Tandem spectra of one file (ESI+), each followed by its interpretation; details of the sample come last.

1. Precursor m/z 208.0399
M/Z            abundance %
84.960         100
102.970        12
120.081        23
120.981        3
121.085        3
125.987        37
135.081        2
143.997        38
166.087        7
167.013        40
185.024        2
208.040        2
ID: Unassigned. Retention 358 s.

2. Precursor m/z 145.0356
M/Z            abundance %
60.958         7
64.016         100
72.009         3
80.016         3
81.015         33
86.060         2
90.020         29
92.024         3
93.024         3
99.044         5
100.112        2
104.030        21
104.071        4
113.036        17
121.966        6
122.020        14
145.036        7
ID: Not annotated. Retention 323 s.

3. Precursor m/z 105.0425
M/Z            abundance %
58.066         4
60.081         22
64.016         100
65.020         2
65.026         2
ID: No confident match or formula. Retention 378 s.

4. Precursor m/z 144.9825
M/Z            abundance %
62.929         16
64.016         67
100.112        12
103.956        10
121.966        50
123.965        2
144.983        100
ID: Unassigned. Retention 374 s.

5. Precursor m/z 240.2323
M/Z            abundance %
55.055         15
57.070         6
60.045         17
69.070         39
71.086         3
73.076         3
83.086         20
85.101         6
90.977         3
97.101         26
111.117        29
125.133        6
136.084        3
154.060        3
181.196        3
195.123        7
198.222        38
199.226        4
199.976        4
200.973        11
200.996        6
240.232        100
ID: The ion is C15H30NO+. Estimated probability 1.00. Retention 363 s.
Peak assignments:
240.232 C15H30NO+ precursor
198.222 C13H28N+ (C2H2O lost)
181.196 C13H25+ (C2H5NO lost)
125.133 C9H17+
111.117 C8H15+
97.101 C7H13+
85.101 C6H13+
83.086 C6H11+
71.086 C5H11+
69.070 C5H9+
60.045 C2H6NO+
57.070 C4H9+
55.055 C4H7+

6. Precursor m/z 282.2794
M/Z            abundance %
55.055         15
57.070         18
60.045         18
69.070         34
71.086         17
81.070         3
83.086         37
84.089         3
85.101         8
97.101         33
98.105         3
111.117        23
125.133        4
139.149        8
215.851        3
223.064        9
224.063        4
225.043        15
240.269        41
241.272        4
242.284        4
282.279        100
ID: The ion is C18H36NO+. Estimated probability 1.00. Retention 370 s.
Peak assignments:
282.279 C18H36NO+ precursor
240.269 C16H34N+ (C2H2O lost)
139.149 C10H19+
125.133 C9H17+
111.117 C8H15+
97.101 C7H13+
85.101 C6H13+
83.086 C6H11+
81.070 C6H9+
71.086 C5H11+
69.070 C5H9+
60.045 C2H6NO+
57.070 C4H9+
55.055 C4H7+
Chance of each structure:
N-[(E)-hexadec-2-enyl]acetamide, CCCCCCCCCCCCCC=CCNC(C)=O as [M+H]+: 0.44
N-[(2S,3R)-3-hydroxyhexadecan-2-yl]acetamide, CCCCCCCCCCCCCC(O)C(C)NC(C)=O as [M+H-H2O]+: 0.08
none of these: 0.48

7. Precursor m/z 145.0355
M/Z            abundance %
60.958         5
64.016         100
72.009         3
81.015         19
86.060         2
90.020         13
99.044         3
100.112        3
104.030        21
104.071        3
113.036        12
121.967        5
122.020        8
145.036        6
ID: No confident match or formula. Retention 350 s.

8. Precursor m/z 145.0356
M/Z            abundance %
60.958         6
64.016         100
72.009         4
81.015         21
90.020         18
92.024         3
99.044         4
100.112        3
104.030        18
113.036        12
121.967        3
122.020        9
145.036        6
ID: Unknown. Retention 339 s.

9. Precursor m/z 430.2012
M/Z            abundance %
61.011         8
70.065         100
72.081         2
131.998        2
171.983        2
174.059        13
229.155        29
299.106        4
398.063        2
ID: Ion C19H32N3O6S+, likely [M+H]+ of C19H31N3O6S; structure open. Estimated probability 0.97. Retention 333 s.
Peak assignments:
299.106 C13H19N2O4S+
229.155 C11H21N2O3+
174.059 C7H12NO2S+
70.065 C4H8N+
61.011 C2H5S+

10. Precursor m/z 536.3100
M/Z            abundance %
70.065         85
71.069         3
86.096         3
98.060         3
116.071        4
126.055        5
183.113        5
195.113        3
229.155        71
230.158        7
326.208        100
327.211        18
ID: Ion C26H42N5O7+, likely [M+H]+ of C26H41N5O7; structure open. Likely class: Polypeptides. Estimated probability 1.00. Retention 316 s.
Peak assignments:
326.208 C16H28N3O4+
229.155 C11H21N2O3+
183.113 C9H15N2O2+
126.055 C6H8NO2+
116.071 C5H10NO2+
70.065 C4H8N+
Chance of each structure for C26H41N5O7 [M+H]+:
CC(C)CC(NC(=O)C1CCCN1C(=O)C1CCCN1C(=O)C(NC(=O)C1CCC(=O)N1)C(C)C)C(=O)O (in silico): 0.08
CCC(C)C(NC(=O)C1CCCN1C(=O)C1CCCN1C(=O)C(NC(=O)C1CCC(=O)N1)C(C)C)C(=O)O (in silico): 0.05
none of these: 0.87

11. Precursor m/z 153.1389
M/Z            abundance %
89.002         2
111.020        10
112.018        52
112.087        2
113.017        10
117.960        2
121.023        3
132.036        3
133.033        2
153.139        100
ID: Unknown. Retention 381 s.

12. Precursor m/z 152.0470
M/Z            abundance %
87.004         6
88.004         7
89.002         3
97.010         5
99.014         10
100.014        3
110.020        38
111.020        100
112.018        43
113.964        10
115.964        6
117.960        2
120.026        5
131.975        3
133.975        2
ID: Unknown. Retention 364 s.

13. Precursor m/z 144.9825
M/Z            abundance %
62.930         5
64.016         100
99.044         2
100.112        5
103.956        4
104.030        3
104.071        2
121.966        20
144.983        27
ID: No confident match or formula. Retention 363 s.

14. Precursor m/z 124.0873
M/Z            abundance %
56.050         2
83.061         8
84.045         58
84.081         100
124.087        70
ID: Ion C6H10N3+, likely [M+H]+ of C6H9N3; structure open. Estimated probability 0.98. Retention 382 s.
Peak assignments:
124.087 C6H10N3+ precursor
84.081 C5H10N+ (CN2 lost)
83.061 C4H7N2+ (C2H3N lost)
Chance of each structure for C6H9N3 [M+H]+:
2-amino-4,6-dimethylpyrimidine, Cc1cc(C)nc(N)n1: 0.44
2,5-dimethylpyrimidin-4-amine, Cc1ncc(C)c(N)n1: 0.07
none of these: 0.49

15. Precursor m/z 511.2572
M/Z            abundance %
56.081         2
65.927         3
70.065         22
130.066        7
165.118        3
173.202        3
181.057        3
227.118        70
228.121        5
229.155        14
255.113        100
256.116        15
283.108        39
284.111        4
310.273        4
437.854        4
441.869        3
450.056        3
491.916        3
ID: Ion C27H35N4O6+, likely [M+H]+ of C27H34N4O6; structure open. Estimated probability 0.95. Retention 357 s.
Peak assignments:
283.108 C16H15N2O3+
255.113 C15H15N2O2+
229.155 C11H21N2O3+
227.118 C14H15N2O+
130.066 C9H8N+
70.065 C4H8N+

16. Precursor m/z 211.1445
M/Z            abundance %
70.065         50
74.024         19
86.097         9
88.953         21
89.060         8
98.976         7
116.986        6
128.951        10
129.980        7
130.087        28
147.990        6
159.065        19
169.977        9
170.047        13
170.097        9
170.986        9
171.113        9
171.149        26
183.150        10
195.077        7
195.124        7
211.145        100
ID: The ion is C11H19N2O2+. Estimated probability 0.94. Retention 332 s.
Peak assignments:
211.145 C11H19N2O2+ precursor
183.150 C10H19N2O+ (CO lost)
171.113 C8H15N2O2+ (C3H4 lost)
130.087 C6H12NO2+ (C5H7N lost)
86.097 C5H12N+
74.024 C2H4NO2+
70.065 C4H8N+
Chance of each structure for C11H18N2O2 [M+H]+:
Cyclo(proline-leucine), CC(C)CC1NC(=O)C2CCCN2C1=O: 0.10
none of these: 0.90

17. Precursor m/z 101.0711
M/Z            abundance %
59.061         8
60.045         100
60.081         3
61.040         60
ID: The ion is C4H9N2O+. Estimated probability 1.00. Retention 369 s.
Peak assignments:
60.045 C2H6NO+ (C2H3N lost)
59.061 C2H7N2+ (C2H2O lost)

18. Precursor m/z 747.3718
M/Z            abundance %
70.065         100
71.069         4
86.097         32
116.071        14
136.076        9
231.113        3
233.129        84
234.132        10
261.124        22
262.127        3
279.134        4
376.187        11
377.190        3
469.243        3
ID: The ion is C39H51N6O9+. Likely class: Polypeptides. Estimated probability 0.98. Retention 341 s.
Peak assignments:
376.187 C19H26N3O5+
279.134 C14H19N2O4+
261.124 C14H17N2O3+
233.129 C13H17N2O2+
136.076 C8H10NO+
116.071 C5H10NO2+
86.097 C5H12N+
70.065 C4H8N+

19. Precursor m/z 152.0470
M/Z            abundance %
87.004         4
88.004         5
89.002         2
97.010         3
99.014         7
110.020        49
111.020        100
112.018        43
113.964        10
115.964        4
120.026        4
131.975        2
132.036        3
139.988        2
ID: Unassigned. Retention 375 s.

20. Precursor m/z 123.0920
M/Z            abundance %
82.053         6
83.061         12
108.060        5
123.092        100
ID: The ion is C7H11N2+. Estimated probability 0.99. Retention 385 s.
Peak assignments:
123.092 C7H11N2+ precursor
83.061 C4H7N2+ (C3H4 lost)
Chance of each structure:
1-methyl-3-prop-2-enylimidazol-1-ium, C=CCn1cc[n+](C)c1 as [M]+: 0.30
4-methyl-1-prop-2-enylimidazole, C=CCn1cnc(C)c1 as [M+H]+: 0.07
none of these: 0.63

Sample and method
Organism: Staphylococcus aureus
Mass spectrometer: Q Exactive
Preparation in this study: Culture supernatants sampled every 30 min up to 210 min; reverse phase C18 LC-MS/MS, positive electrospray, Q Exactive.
Run details: time: 090 min; medium: RPMI + 10% LB; material: culture supernatant; method: C18 reverse phase, positive mode, Q Exactive
Study: U01 ReDU-MS2 Staphylococcus Aureus USA300 Orbitrap Tandem MS
MassIVE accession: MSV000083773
